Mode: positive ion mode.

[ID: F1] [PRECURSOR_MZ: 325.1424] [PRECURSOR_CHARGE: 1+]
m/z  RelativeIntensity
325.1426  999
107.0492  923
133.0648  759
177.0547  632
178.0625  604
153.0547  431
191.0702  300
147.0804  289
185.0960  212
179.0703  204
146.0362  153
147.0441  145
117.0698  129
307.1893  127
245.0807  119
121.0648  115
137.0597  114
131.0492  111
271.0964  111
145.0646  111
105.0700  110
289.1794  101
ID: Composition C20H21O4+; not identified further. (p = 0.99). RT = 3.7 min.
Peaks: 105.0700 = C8H9+ | 107.0492 = C7H7O+ | 117.0698 = C9H9+ | 121.0648 = C8H9O+ | 131.0492 = C9H7O+ | 133.0648 = C9H9O+ | 137.0597 = C8H9O2+ | 145.0646 = C10H9O+ | 146.0362 = C9H6O2+• | 147.0441 = C9H7O2+ | 147.0804 = C10H11O+ | 153.0547 = C8H9O3+ | 177.0547 = C10H9O3+ | 178.0625 = C10H10O3+• | 179.0703 = C10H11O3+ | 185.0960 = C13H13O+ | 191.0702 = C11H11O3+ | 245.0807 = C14H13O4+ | 271.0964 = C16H15O4+ | 325.1426 = C20H21O4+ (precursor)

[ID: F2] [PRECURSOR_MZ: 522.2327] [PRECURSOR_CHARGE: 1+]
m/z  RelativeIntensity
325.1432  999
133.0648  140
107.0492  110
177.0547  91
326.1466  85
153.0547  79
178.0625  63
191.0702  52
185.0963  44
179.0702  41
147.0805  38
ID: C26H36NO10+; most likely C26H32O10 as [M+NH4]+. No structure assigned. (p = 0.90). RT = 3.7 min.
Candidates for C26H32O10 [M+NH4]+, with the chance of each: 0.15 Myricatomentoside I, COc1c2ccc(c1OC1OC(CO)C(O)C(O)C1O)CCCCC(=O)CCc1ccc(O)c(c1)O2 | 0.06 COc1cc2ccc1Oc1cc(ccc1O)CCC(OC1OC(CO)C(O)C(O)C1O)CC(=O)CC2 | 0.79 something else
Peaks: 107.0492 = C7H7O+ | 133.0648 = C9H9O+ | 153.0547 = C8H9O3+ | 177.0547 = C10H9O3+ | 179.0702 = C10H11O3+ | 185.0963 = C13H13O+ | 191.0702 = C11H11O3+ | 325.1432 = C20H21O4+

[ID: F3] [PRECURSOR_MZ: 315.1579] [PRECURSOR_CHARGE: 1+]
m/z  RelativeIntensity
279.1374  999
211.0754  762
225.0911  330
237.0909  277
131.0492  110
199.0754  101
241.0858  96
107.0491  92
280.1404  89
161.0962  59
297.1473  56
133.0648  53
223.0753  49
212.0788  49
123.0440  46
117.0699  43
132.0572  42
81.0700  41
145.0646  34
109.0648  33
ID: Composition C19H23O4+; not identified further. (p = 1.00). RT = 3.1 min.
Peaks: 81.0700 = C6H9+ | 107.0491 = C7H7O+ | 117.0699 = C9H9+ | 123.0440 = C7H7O2+ | 131.0492 = C9H7O+ | 133.0648 = C9H9O+ | 161.0962 = C11H13O+ | 199.0754 = C13H11O2+ | 211.0754 = C14H11O2+ | 225.0911 = C15H13O2+ | 237.0909 = C16H13O2+ | 241.0858 = C15H13O3+ | 279.1374 = C19H19O2+ | 297.1473 = C19H21O3+

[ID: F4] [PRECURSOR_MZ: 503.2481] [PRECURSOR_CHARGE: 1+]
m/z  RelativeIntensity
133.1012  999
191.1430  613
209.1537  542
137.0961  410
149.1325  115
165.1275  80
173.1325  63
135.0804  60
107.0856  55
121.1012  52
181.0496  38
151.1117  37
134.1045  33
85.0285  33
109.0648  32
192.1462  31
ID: Composition C24H39O11+; not identified further. Likely class: Fatty Acyls. (p = 1.00). RT = 2.5 min.
Peaks: 107.0856 = C8H11+ | 135.0804 = C9H11O+ | 137.0961 = C9H13O+ | 149.1325 = C11H17+ | 165.1275 = C11H17O+ | 173.1325 = C13H17+ | 191.1430 = C13H19O+ | 209.1537 = C13H21O2+

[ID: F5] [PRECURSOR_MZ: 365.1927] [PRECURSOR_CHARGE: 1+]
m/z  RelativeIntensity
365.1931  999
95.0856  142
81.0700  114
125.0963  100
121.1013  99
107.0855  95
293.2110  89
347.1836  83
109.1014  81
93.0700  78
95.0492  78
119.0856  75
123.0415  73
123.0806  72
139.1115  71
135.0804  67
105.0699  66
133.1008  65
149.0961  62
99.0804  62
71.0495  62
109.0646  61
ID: C18H30NaO6+; most likely C18H30O6 as [M+Na]+. No structure assigned. Another ion of the same compound would help confirm this. (p = 0.91). RT = 3.8 min.
Peaks: 71.0495 = C4H7O+ | 81.0700 = C6H9+ | 93.0700 = C7H9+ | 95.0492 = C6H7O+ | 95.0856 = C7H11+ | 99.0804 = C6H11O+ | 105.0699 = C8H9+ | 107.0855 = C8H11+ | 109.0646 = C7H9O+ | 109.1014 = C8H13+ | 119.0856 = C9H11+ | 123.0415 = C5H8NaO2+ | 135.0804 = C9H11O+ | 139.1115 = C9H15O+ | 149.0961 = C10H13O+ | 347.1836 = C18H28NaO5+ | 365.1931 = C18H30NaO6+ (precursor)

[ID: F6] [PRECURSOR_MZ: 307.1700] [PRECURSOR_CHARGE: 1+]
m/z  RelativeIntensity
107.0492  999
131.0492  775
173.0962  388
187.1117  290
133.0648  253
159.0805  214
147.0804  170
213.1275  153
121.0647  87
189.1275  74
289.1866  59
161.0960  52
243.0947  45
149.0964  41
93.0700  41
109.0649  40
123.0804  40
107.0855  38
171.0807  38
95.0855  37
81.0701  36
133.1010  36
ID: Composition C21H23O2+; not identified further. (p = 0.98). RT = 3.2 min.
Peaks: 93.0700 = C7H9+ | 107.0492 = C7H7O+ | 109.0649 = C7H9O+ | 121.0647 = C8H9O+ | 131.0492 = C9H7O+ | 133.0648 = C9H9O+ | 147.0804 = C10H11O+ | 149.0964 = C10H13O+ | 159.0805 = C11H11O+ | 161.0960 = C11H13O+ | 173.0962 = C12H13O+ | 187.1117 = C13H15O+ | 189.1275 = C13H17O+ | 213.1275 = C15H17O+

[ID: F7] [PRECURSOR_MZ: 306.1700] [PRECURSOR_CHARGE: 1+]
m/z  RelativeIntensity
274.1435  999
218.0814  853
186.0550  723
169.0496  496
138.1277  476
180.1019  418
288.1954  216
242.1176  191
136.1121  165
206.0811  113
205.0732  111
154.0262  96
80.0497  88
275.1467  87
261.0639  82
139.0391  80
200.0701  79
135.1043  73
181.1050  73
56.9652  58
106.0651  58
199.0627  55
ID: Composition C17H24NO4+; not identified further. (p = 0.97). RT = 3.1 min.
Peaks: 80.0497 = C5H6N+ | 106.0651 = C7H8N+ | 136.1121 = C9H14N+ | 138.1277 = C9H16N+ | 139.0391 = C7H7O3+ | 169.0496 = C8H9O4+ | 180.1019 = C10H14NO2+ | 205.0732 = C11H11NO3+• | 206.0811 = C11H12NO3+ | 218.0814 = C12H12NO3+ | 242.1176 = C15H16NO2+ | 274.1435 = C16H20NO3+

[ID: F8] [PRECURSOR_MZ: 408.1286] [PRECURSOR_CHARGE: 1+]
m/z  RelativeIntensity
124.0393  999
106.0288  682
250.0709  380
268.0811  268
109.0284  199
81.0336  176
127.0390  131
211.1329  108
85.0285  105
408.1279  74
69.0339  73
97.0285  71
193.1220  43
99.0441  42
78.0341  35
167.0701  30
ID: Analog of Poliothrysoside (O=C(OCC1OC(Oc2ccc(O)cc2CO)C(O)C(O)C1O)c1ccccc1); mass difference +0.9952, +N -CH. Ion C19H22NO9+, neutral C19H21NO9. The formula is firmer than the structure. RT = 2.0 min.
Peaks: 78.0341 = C5H4N+ | 81.0336 = C5H5O+ | 85.0285 = C4H5O2+ | 97.0285 = C5H5O2+ | 106.0288 = C6H4NO+ | 109.0284 = C6H5O2+ | 124.0393 = C6H6NO2+ | 127.0390 = C6H7O3+ | 250.0709 = C12H12NO5+ | 268.0811 = C12H14NO6+ | 408.1279 = C19H22NO9+ (precursor)

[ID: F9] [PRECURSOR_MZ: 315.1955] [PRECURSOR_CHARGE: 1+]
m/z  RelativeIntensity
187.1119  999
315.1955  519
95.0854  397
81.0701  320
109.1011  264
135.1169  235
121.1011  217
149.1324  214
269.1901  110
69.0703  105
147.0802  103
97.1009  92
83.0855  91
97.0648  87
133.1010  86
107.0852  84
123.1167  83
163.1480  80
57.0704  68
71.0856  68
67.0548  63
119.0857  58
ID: Composition C20H27O3+; not identified further. Likely class: Prenol lipids. (p = 1.00). RT = 0.2 min.
Peaks: 57.0704 = C4H9+ | 67.0548 = C5H7+ | 69.0703 = C5H9+ | 71.0856 = C5H11+ | 81.0701 = C6H9+ | 83.0855 = C6H11+ | 95.0854 = C7H11+ | 97.0648 = C6H9O+ | 97.1009 = C7H13+ | 107.0852 = C8H11+ | 109.1011 = C8H13+ | 119.0857 = C9H11+ | 123.1167 = C9H15+ | 147.0802 = C10H11O+ | 149.1324 = C11H17+ | 163.1480 = C12H19+ | 187.1119 = C13H15O+ | 269.1901 = C19H25O+ | 315.1955 = C20H27O3+ (precursor)

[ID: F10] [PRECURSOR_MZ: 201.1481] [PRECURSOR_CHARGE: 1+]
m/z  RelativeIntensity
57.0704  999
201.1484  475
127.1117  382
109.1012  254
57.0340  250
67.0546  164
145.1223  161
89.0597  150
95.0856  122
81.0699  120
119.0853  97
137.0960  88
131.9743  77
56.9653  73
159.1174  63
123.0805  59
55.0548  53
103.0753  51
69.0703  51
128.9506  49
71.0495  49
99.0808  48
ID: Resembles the [M+H-H2O]+ spectrum of MG 12:0 (m/z 257.2111); the precursor differs by -C4H8. That gives C11H21O3+. The link is tentative. RT = 3.9 min.
Peaks: 55.0548 = C4H7+ | 57.0340 = C3H5O+ | 57.0704 = C4H9+ | 67.0546 = C5H7+ | 69.0703 = C5H9+ | 71.0495 = C4H7O+ | 81.0699 = C6H9+ | 95.0856 = C7H11+ | 99.0808 = C6H11O+ | 103.0753 = C5H11O2+ | 109.1012 = C8H13+ | 119.0853 = C9H11+ | 127.1117 = C8H15O+ | 145.1223 = C8H17O2+ | 201.1484 = C11H21O3+ (precursor)

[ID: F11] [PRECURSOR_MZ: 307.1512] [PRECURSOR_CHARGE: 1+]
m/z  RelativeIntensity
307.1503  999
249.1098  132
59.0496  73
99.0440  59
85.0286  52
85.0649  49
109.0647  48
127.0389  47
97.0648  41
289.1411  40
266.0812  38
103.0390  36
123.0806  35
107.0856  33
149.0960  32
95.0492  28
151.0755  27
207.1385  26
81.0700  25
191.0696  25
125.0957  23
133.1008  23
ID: C15H24NaO5+; most likely C15H24O5 as [M+Na]+. No structure assigned. (p = 0.95). RT = 2.4 min.
Peaks: 59.0496 = C3H7O+ | 81.0700 = C6H9+ | 85.0286 = C4H5O2+ | 85.0649 = C5H9O+ | 95.0492 = C6H7O+ | 97.0648 = C6H9O+ | 99.0440 = C5H7O2+ | 103.0390 = C4H7O3+ | 107.0856 = C8H11+ | 109.0647 = C7H9O+ | 127.0389 = C6H7O3+ | 149.0960 = C10H13O+ | 151.0755 = C9H11O2+ | 207.1385 = C13H19O2+ | 249.1098 = C12H18NaO4+ | 289.1411 = C15H22NaO4+ | 307.1503 = C15H24NaO5+ (precursor)

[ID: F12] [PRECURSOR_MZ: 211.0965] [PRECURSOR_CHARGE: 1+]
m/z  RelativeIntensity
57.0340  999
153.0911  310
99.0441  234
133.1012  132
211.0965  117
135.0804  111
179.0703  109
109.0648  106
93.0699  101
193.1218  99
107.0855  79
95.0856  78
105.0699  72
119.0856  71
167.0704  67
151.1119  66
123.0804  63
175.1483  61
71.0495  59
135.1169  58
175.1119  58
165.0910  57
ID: Composition C11H15O4+; not identified further. (p = 1.00). RT = 2.2 min.
Peaks: 57.0340 = C3H5O+ | 71.0495 = C4H7O+ | 93.0699 = C7H9+ | 95.0856 = C7H11+ | 99.0441 = C5H7O2+ | 105.0699 = C8H9+ | 107.0855 = C8H11+ | 109.0648 = C7H9O+ | 119.0856 = C9H11+ | 135.0804 = C9H11O+ | 153.0911 = C9H13O2+ | 165.0910 = C10H13O2+ | 167.0704 = C9H11O3+ | 179.0703 = C10H11O3+ | 211.0965 = C11H15O4+ (precursor)

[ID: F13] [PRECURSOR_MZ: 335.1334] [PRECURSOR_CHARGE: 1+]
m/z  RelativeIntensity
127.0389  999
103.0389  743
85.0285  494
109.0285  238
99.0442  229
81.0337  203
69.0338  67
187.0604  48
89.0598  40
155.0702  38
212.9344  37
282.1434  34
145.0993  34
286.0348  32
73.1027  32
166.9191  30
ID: Composition C14H23O9+; not identified further. (p = 0.99). RT = 1.2 min.
Peaks: 69.0338 = C4H5O+ | 81.0337 = C5H5O+ | 85.0285 = C4H5O2+ | 99.0442 = C5H7O2+ | 103.0389 = C4H7O3+ | 109.0285 = C6H5O2+ | 127.0389 = C6H7O3+ | 187.0604 = C8H11O5+

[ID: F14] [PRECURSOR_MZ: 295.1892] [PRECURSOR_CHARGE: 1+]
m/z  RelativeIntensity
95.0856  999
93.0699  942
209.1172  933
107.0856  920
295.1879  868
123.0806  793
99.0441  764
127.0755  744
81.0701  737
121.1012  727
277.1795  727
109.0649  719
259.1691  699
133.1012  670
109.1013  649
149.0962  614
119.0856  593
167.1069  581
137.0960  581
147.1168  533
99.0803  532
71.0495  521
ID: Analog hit: FA 18:3;O2 | [M+H-H2O]+ | delta +1.9793 | +O -CH2. Ion formula C17H27O4+. The formula is firmer than the structure. RT = 3.6 min.
Peaks: 71.0495 = C4H7O+ | 81.0701 = C6H9+ | 93.0699 = C7H9+ | 95.0856 = C7H11+ | 99.0441 = C5H7O2+ | 99.0803 = C6H11O+ | 107.0856 = C8H11+ | 109.0649 = C7H9O+ | 109.1013 = C8H13+ | 119.0856 = C9H11+ | 127.0755 = C7H11O2+ | 137.0960 = C9H13O+ | 147.1168 = C11H15+ | 149.0962 = C10H13O+ | 277.1795 = C17H25O3+ | 295.1879 = C17H27O4+ (precursor)

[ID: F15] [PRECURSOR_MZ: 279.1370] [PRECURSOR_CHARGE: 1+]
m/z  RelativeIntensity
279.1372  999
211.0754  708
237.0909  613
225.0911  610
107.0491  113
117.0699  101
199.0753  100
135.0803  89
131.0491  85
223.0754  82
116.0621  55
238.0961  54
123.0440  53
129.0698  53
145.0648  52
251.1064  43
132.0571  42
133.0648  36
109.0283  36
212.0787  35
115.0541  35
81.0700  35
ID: C19H19O2+; most likely C19H18O2 as [M+H]+. No structure assigned. (p = 0.90). RT = 3.1 min.
Candidates, with the chance of each: 0.30 Oc1ccc2cc1Oc1ccc(cc1)CCC=CC=CC2 as [M+H]+ | 0.05 Oc1ccc2cc1Oc1ccc(cc1)CCC=CC(O)CC2 as [M+H-H2O]+ | 0.65 something else
Peaks: 81.0700 = C6H9+ | 107.0491 = C7H7O+ | 109.0283 = C6H5O2+ | 115.0541 = C9H7+ | 117.0699 = C9H9+ | 123.0440 = C7H7O2+ | 129.0698 = C10H9+ | 131.0491 = C9H7O+ | 133.0648 = C9H9O+ | 135.0803 = C9H11O+ | 145.0648 = C10H9O+ | 199.0753 = C13H11O2+ | 211.0754 = C14H11O2+ | 223.0754 = C15H11O2+ | 225.0911 = C15H13O2+ | 237.0909 = C16H13O2+ | 251.1064 = C17H15O2+ | 279.1372 = C19H19O2+ (precursor)

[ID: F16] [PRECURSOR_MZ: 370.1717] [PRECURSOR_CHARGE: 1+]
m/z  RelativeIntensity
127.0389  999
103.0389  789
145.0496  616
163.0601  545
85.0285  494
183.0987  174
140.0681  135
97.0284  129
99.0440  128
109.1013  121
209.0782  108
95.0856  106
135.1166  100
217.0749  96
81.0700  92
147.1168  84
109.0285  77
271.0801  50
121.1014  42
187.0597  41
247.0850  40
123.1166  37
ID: C14H28NO10+; most likely C14H24O10 as [M+NH4]+. No structure assigned. Likely class: Saccharolipids. (p = 0.96). RT = 1.0 min.
Candidates for C14H24O10 [M+NH4]+, with the chance of each: 0.23 CCOC1OC(COC(=O)CC(C)(O)CC(=O)O)C(O)C(O)C1O | 0.07 CCOC1OC(CO)C(OC(=O)CC(C)(O)CC(=O)O)C(O)C1O | 0.70 something else
Peaks: 81.0700 = C6H9+ | 85.0285 = C4H5O2+ | 95.0856 = C7H11+ | 97.0284 = C5H5O2+ | 99.0440 = C5H7O2+ | 103.0389 = C4H7O3+ | 109.0285 = C6H5O2+ | 109.1013 = C8H13+ | 127.0389 = C6H7O3+ | 145.0496 = C6H9O4+ | 147.1168 = C11H15+ | 163.0601 = C6H11O5+ | 187.0597 = C8H11O5+ | 271.0801 = C12H15O7+

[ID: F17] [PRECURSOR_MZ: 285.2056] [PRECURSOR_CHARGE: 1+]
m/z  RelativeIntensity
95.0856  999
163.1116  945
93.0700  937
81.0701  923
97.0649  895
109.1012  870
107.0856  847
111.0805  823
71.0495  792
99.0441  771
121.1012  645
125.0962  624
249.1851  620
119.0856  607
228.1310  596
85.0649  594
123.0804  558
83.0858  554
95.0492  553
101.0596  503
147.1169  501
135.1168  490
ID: Composition C16H29O4+; not identified further. (p = 0.98). RT = 3.1 min.
Peaks: 71.0495 = C4H7O+ | 81.0701 = C6H9+ | 83.0858 = C6H11+ | 85.0649 = C5H9O+ | 93.0700 = C7H9+ | 95.0492 = C6H7O+ | 95.0856 = C7H11+ | 97.0649 = C6H9O+ | 99.0441 = C5H7O2+ | 101.0596 = C5H9O2+ | 107.0856 = C8H11+ | 109.1012 = C8H13+ | 111.0805 = C7H11O+ | 119.0856 = C9H11+ | 147.1169 = C11H15+ | 249.1851 = C16H25O2+

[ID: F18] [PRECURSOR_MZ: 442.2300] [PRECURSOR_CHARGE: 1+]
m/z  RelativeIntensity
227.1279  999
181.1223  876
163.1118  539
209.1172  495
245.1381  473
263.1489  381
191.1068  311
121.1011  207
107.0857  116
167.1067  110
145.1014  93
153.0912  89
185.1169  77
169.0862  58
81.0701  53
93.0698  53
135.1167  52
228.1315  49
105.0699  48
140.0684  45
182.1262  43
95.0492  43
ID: C18H36NO11+; most likely C18H32O11 as [M+NH4]+. No structure assigned. (p = 0.99). RT = 2.1 min.
Peaks: 81.0701 = C6H9+ | 93.0698 = C7H9+ | 95.0492 = C6H7O+ | 105.0699 = C8H9+ | 107.0857 = C8H11+ | 145.1014 = C11H13+ | 153.0912 = C9H13O2+ | 163.1118 = C11H15O+ | 167.1067 = C10H15O2+ | 169.0862 = C9H13O3+ | 181.1223 = C11H17O2+ | 185.1169 = C10H17O3+ | 191.1068 = C12H15O2+ | 209.1172 = C12H17O3+ | 227.1279 = C12H19O4+ | 245.1381 = C12H21O5+ | 263.1489 = C12H23O6+

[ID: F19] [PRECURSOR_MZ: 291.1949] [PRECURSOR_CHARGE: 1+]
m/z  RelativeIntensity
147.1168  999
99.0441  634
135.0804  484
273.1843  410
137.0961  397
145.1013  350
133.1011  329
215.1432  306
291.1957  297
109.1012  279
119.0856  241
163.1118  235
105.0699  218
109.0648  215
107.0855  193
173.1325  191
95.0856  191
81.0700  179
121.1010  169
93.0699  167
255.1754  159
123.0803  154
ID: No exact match. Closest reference: androstanedione, CC12CCC3C(CCC4CC(=O)CCC43C)C1CCC2=O ([M+H]+ 289.2162), shifted by +1.9793 (+O -CH2). Formula C18H26O3, [M+H]+. The link is tentative. RT = 3.2 min.
Peaks: 81.0700 = C6H9+ | 93.0699 = C7H9+ | 95.0856 = C7H11+ | 99.0441 = C5H7O2+ | 105.0699 = C8H9+ | 107.0855 = C8H11+ | 109.0648 = C7H9O+ | 109.1012 = C8H13+ | 119.0856 = C9H11+ | 135.0804 = C9H11O+ | 137.0961 = C9H13O+ | 145.1013 = C11H13+ | 147.1168 = C11H15+ | 163.1118 = C11H15O+ | 173.1325 = C13H17+ | 215.1432 = C15H19O+ | 255.1754 = C18H23O+ | 273.1843 = C18H25O2+ | 291.1957 = C18H27O3+ (precursor)

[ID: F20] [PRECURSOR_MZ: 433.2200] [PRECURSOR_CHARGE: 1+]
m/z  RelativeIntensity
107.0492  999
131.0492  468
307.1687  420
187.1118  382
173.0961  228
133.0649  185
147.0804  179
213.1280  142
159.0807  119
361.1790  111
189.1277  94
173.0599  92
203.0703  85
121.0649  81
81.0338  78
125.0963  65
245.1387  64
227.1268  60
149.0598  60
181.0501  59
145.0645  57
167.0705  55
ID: C24H33O7+; most likely C24H32O7 as [M+H]+. No structure assigned. (p = 0.78). RT = 3.2 min.
Peaks: 81.0338 = C5H5O+ | 107.0492 = C7H7O+ | 121.0649 = C8H9O+ | 131.0492 = C9H7O+ | 133.0649 = C9H9O+ | 145.0645 = C10H9O+ | 147.0804 = C10H11O+ | 149.0598 = C9H9O2+ | 159.0807 = C11H11O+ | 167.0705 = C9H11O3+ | 173.0599 = C11H9O2+ | 173.0961 = C12H13O+ | 181.0501 = C9H9O4+ | 187.1118 = C13H15O+ | 189.1277 = C13H17O+ | 203.0703 = C12H11O3+ | 213.1280 = C15H17O+ | 227.1268 = C12H19O4+ | 245.1387 = C12H21O5+ | 307.1687 = C21H23O2+ | 361.1790 = C24H25O3+

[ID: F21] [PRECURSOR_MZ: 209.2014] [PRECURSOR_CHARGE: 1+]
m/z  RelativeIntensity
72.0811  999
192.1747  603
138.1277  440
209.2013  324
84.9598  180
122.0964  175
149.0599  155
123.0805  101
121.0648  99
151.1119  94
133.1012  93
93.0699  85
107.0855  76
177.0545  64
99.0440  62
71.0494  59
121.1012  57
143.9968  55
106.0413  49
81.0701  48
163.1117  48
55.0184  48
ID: C13H25N2+; most likely C13H24N2 as [M+H]+. No structure assigned. (p = 0.94). RT = 3.6 min.
Peaks: 72.0811 = C4H10N+ | 81.0701 = C6H9+ | 93.0699 = C7H9+ | 107.0855 = C8H11+ | 122.0964 = C8H12N+ | 138.1277 = C9H16N+ | 192.1747 = C13H22N+ | 209.2013 = C13H25N2+ (precursor)

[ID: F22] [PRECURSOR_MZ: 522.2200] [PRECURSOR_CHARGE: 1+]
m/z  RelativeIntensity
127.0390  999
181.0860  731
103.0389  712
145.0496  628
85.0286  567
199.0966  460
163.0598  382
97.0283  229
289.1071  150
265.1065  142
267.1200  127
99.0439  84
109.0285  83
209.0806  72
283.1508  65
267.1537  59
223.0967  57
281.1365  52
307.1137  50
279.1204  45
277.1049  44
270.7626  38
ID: C22H36NO13+; most likely C22H32O13 as [M+NH4]+. No structure assigned. (p = 0.98). RT = 2.0 min.
Peaks: 85.0286 = C4H5O2+ | 97.0283 = C5H5O2+ | 99.0439 = C5H7O2+ | 103.0389 = C4H7O3+ | 109.0285 = C6H5O2+ | 127.0390 = C6H7O3+ | 145.0496 = C6H9O4+ | 163.0598 = C6H11O5+ | 181.0860 = C10H13O3+ | 199.0966 = C10H15O4+ | 209.0806 = C11H13O4+ | 223.0967 = C12H15O4+ | 265.1065 = C14H17O5+

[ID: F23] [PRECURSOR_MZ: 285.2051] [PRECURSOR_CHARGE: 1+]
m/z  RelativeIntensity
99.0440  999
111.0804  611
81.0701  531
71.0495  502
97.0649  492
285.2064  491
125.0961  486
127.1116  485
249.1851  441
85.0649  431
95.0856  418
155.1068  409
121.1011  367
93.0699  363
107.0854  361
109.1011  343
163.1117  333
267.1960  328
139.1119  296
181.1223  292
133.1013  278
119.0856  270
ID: Composition C16H29O4+; not identified further. (p = 0.99). RT = 3.6 min.
Peaks: 71.0495 = C4H7O+ | 81.0701 = C6H9+ | 85.0649 = C5H9O+ | 93.0699 = C7H9+ | 95.0856 = C7H11+ | 97.0649 = C6H9O+ | 99.0440 = C5H7O2+ | 107.0854 = C8H11+ | 109.1011 = C8H13+ | 111.0804 = C7H11O+ | 119.0856 = C9H11+ | 127.1116 = C8H15O+ | 139.1119 = C9H15O+ | 155.1068 = C9H15O2+ | 181.1223 = C11H17O2+ | 249.1851 = C16H25O2+ | 267.1960 = C16H27O3+ | 285.2064 = C16H29O4+ (precursor)

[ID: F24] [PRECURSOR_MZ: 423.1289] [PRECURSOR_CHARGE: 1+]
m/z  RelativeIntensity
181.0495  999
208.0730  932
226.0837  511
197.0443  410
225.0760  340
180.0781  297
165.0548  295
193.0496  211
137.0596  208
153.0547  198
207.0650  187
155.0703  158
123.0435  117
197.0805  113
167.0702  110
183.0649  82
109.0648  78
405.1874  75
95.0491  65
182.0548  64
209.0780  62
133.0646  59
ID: C20H23O10+; most likely C20H22O10 as [M+H]+. No structure assigned. (p = 0.98). RT = 2.8 min.
Candidates for C20H22O10 [M+H]+, with the chance of each: 0.47 COc1cc(C(=O)C(CO)Oc2c(OC)cc(C(=O)O)cc2OC)cc(OC)c1O | 0.53 something else
Peaks: 95.0491 = C6H7O+ | 109.0648 = C7H9O+ | 123.0435 = C7H7O2+ | 133.0646 = C9H9O+ | 137.0596 = C8H9O2+ | 153.0547 = C8H9O3+ | 155.0703 = C8H11O3+ | 165.0548 = C9H9O3+ | 167.0702 = C9H11O3+ | 180.0781 = C10H12O3+• | 181.0495 = C9H9O4+ | 183.0649 = C9H11O4+ | 193.0496 = C10H9O4+ | 197.0443 = C9H9O5+ | 197.0805 = C10H13O4+ | 207.0650 = C11H11O4+ | 208.0730 = C11H12O4+• | 225.0760 = C11H13O5+ | 226.0837 = C11H14O5+•

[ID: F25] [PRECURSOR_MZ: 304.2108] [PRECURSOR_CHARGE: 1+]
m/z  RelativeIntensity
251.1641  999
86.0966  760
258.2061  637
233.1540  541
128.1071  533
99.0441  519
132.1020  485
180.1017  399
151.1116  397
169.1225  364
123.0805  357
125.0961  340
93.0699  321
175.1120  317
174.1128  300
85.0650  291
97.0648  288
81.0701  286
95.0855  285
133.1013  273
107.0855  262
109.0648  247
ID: Composition C15H30NO5+; not identified further. (p = 0.93). RT = 2.6 min.
Peaks: 81.0701 = C6H9+ | 85.0650 = C5H9O+ | 93.0699 = C7H9+ | 95.0855 = C7H11+ | 97.0648 = C6H9O+ | 99.0441 = C5H7O2+ | 107.0855 = C8H11+ | 109.0648 = C7H9O+ | 151.1116 = C10H15O+ | 169.1225 = C10H17O2+ | 174.1128 = C8H16NO3+ | 175.1120 = C12H15O+ | 233.1540 = C15H21O2+ | 251.1641 = C15H23O3+ | 258.2061 = C14H28NO3+

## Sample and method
Sample origin: Homo sapiens
MS platform: Q Exactive
Study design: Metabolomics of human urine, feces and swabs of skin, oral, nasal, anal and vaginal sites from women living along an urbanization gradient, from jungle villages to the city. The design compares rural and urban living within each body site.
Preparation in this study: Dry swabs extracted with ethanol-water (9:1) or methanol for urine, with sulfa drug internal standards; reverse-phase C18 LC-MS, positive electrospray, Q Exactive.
Sample: method: C18 positive ESI, Q Exactive; clinical group: healthy; extract: ethanol-water (9:1); material: anal region
Title: Amerindians UrbanizationGradient
Tags: feces, urine, skin, urban
Repository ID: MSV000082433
